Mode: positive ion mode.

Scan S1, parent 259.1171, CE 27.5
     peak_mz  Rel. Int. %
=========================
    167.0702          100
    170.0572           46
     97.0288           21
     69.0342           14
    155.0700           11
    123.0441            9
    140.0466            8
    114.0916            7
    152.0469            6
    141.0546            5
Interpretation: C12H19O6+; most likely C12H18O6 as [M+H]+. No structure assigned.
Ranked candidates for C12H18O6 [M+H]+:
- 3-[4-(hydroxymethyl)-2,6-dimethoxyphenoxy]propane-1,2-diol, COc1cc(CO)cc(OC)c1OCC(O)CO (0.28)
- [4-methoxy-3,5-bis(methoxymethoxy)phenyl]methanol, COCOc1cc(CO)cc(OCOC)c1OC (0.04)
- COc1cc(CO)cc(OC)c1OC(CO)CO (in silico) (0.03)
- other (0.65)
Annotated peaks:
- 170.0572 C8H10O4+•
- 167.0702 C9H11O3+
- 155.0700 C8H11O3+
- 141.0546 C7H9O3+
- 123.0441 C7H7O2+
- 97.0288 C5H5O2+
- 69.0342 C4H5O+

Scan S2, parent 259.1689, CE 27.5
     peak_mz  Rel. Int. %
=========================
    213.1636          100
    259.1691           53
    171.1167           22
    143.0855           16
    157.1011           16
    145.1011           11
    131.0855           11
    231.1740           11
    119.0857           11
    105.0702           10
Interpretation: Composition C17H23O2+; not identified further.
Annotated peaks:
- 259.1691 C17H23O2+ precursor
- 231.1740 C16H23O+
- 213.1636 C16H21+
- 171.1167 C13H15+
- 157.1011 C12H13+
- 145.1011 C11H13+
- 143.0855 C11H11+
- 131.0855 C10H11+
- 119.0857 C9H11+
- 105.0702 C8H9+

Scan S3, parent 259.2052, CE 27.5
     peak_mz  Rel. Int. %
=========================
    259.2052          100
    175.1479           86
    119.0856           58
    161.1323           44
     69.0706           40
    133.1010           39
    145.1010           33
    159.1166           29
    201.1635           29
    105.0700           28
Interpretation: Composition C18H27O+; not identified further. Likely class: Prenol lipids.
Annotated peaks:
- 259.2052 C18H27O+ precursor
- 201.1635 C15H21+
- 175.1479 C13H19+
- 161.1323 C12H17+
- 159.1166 C12H15+
- 145.1010 C11H13+
- 133.1010 C10H13+
- 119.0856 C9H11+
- 105.0700 C8H9+
- 69.0706 C5H9+

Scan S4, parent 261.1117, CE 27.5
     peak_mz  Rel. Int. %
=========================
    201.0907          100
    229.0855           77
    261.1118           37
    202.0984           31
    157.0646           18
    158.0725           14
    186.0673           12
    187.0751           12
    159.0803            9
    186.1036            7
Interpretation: Composition C15H17O4+; not identified further.
Annotated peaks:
- 261.1118 C15H17O4+ precursor
- 229.0855 C14H13O3+
- 202.0984 C13H14O2+•
- 201.0907 C13H13O2+
- 187.0751 C12H11O2+
- 186.0673 C12H10O2+•
- 159.0803 C11H11O+
- 158.0725 C11H10O+•
- 157.0646 C11H9O+

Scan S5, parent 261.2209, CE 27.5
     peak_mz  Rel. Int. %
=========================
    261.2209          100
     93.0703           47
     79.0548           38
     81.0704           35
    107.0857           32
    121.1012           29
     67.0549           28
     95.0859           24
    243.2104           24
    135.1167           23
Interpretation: Composition C18H29O+; not identified further.
Annotated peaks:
- 261.2209 C18H29O+ precursor
- 243.2104 C18H27+
- 135.1167 C10H15+
- 121.1012 C9H13+
- 107.0857 C8H11+
- 95.0859 C7H11+
- 93.0703 C7H9+
- 81.0704 C6H9+
- 79.0548 C6H7+
- 67.0549 C5H7+

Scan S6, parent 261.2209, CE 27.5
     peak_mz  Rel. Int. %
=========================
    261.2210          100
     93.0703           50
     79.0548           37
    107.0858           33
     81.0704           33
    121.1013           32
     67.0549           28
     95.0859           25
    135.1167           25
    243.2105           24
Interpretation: Composition C18H29O+; not identified further.
Annotated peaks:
- 261.2210 C18H29O+ precursor
- 243.2105 C18H27+
- 135.1167 C10H15+
- 121.1013 C9H13+
- 107.0858 C8H11+
- 95.0859 C7H11+
- 93.0703 C7H9+
- 81.0704 C6H9+
- 79.0548 C6H7+
- 67.0549 C5H7+

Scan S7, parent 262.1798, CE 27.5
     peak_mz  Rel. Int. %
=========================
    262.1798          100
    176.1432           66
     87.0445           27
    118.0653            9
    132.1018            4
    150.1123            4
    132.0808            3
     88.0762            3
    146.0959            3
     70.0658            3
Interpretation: Composition C16H24NO2+; not identified further.
Annotated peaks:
- 262.1798 C16H24NO2+ precursor
- 176.1432 C12H18N+
- 146.0959 C10H12N+
- 132.1018 C6H14NO2+
- 132.0808 C9H10N+
- 118.0653 C8H8N+
- 88.0762 C4H10NO+
- 87.0445 C4H7O2+

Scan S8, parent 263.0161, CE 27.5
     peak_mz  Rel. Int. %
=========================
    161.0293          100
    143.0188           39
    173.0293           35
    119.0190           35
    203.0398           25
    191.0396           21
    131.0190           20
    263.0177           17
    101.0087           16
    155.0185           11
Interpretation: No confident match or formula.

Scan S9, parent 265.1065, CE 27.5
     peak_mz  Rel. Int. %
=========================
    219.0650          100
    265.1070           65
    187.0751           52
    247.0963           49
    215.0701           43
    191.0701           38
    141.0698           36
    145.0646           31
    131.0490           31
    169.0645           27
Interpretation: Composition C14H17O5+; not identified further.
Annotated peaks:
- 265.1070 C14H17O5+ precursor
- 247.0963 C14H15O4+
- 219.0650 C12H11O4+
- 215.0701 C13H11O3+
- 191.0701 C11H11O3+
- 187.0751 C12H11O2+
- 169.0645 C12H9O+
- 145.0646 C10H9O+
- 141.0698 C11H9+
- 131.0490 C9H7O+

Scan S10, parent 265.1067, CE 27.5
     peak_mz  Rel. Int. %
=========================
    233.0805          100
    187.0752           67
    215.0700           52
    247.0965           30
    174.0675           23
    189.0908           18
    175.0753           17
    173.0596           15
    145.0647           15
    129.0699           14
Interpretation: Composition C14H17O5+; not identified further.
Annotated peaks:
- 247.0965 C14H15O4+
- 233.0805 C13H13O4+
- 215.0700 C13H11O3+
- 189.0908 C12H13O2+
- 187.0752 C12H11O2+
- 175.0753 C11H11O2+
- 174.0675 C11H10O2+•
- 173.0596 C11H9O2+
- 145.0647 C10H9O+
- 129.0699 C10H9+

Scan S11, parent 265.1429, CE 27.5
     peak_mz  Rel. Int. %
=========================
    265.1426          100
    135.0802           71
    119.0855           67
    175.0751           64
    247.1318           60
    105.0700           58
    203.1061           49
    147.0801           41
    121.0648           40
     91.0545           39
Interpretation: Composition C15H21O4+; not identified further.
Annotated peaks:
- 265.1426 C15H21O4+ precursor
- 203.1061 C13H15O2+
- 175.0751 C11H11O2+
- 147.0801 C10H11O+
- 135.0802 C9H11O+
- 121.0648 C8H9O+
- 119.0855 C9H11+
- 105.0700 C8H9+
- 91.0545 C7H7+

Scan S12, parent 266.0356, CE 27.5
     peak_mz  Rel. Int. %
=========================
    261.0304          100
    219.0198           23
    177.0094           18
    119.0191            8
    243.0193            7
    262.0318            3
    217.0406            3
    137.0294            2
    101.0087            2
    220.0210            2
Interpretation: No confident match or formula.

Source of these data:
Species named by the depositors: Quercus aliena var. acutiserrata
MS platform: Q Exactive
Project: Reference metabolome of Quercus aliena var. acutiserrata, several tissues, redundant spectra removed
